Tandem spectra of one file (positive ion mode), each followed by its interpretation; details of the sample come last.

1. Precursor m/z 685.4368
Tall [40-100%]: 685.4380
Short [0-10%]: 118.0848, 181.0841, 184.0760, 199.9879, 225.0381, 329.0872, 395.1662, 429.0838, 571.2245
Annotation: Not annotated. Retention 11.7 min.

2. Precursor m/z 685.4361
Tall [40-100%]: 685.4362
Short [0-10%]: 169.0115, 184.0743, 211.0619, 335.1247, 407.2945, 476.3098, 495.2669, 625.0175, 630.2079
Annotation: Unassigned. Retention 11.7 min.

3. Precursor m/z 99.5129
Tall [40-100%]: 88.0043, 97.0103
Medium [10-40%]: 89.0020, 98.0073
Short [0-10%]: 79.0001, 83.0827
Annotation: Unassigned. Retention 11.9 min.

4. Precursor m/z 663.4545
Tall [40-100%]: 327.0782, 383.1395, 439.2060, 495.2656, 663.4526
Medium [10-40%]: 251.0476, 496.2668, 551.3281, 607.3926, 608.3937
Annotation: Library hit: Tris(2,4-di-tert-butylphenyl)phosphate; C42H63O4P; [M+H]+; CC(C)(C)c1ccc(OP(=O)(Oc2ccc(C(C)(C)C)cc2C(C)(C)C)Oc2ccc(C(C)(C)C)cc2C(C)(C)C)c(C(C)(C)C)c1. Retention 11.8 min.

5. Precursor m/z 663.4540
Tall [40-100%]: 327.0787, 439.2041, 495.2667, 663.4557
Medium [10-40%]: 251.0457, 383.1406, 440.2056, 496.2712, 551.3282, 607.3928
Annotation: Level 3: C42H63O4P | [M+H]+ | Tris(2,4-di-tert-butylphenyl)phosphate or isomer | CC(C)(C)c1ccc(OP(=O)(Oc2ccc(C(C)(C)C)cc2C(C)(C)C)Oc2ccc(C(C)(C)C)cc2C(C)(C)C)c(C(C)(C)C)c1. Retention 11.8 min.

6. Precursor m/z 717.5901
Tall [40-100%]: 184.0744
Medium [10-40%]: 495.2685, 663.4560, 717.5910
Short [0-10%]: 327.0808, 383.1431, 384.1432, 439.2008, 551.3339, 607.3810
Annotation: [M+H]+ of SM 35:1;O2, C40H81N2O6P (rule-based lipid annotation). Only the total of carbons and double bonds is known. Retention 11.8 min.

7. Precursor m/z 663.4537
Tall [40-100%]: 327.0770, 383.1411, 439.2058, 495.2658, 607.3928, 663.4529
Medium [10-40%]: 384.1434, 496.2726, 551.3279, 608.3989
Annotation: Neutral formula C42H63O4P ([M+H]+); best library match Tris(2,4-di-tert-butylphenyl)phosphate, SMILES CC(C)(C)c1ccc(OP(=O)(Oc2ccc(C(C)(C)C)cc2C(C)(C)C)Oc2ccc(C(C)(C)C)cc2C(C)(C)C)c(C(C)(C)C)c1. Retention 11.8 min.

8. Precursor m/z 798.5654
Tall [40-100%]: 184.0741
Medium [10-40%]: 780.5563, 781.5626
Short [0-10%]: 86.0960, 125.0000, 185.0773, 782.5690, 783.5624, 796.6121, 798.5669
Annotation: Lipid PC 36:4;O (C44H80NO9P, [M+H]+); chains and positions are not fixed. Estimated probability 0.94. Retention 11.8 min.

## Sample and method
Species: Homo sapiens
Acquired on: maXis 4G
Study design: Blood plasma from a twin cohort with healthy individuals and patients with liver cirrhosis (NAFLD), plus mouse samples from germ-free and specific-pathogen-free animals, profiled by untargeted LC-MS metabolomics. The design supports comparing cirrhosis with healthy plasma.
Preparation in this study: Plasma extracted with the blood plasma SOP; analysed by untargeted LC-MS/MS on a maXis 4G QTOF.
Material: blood plasma
Clinical group: healthy
Dataset: Nobel twin study blood plasma
MassIVE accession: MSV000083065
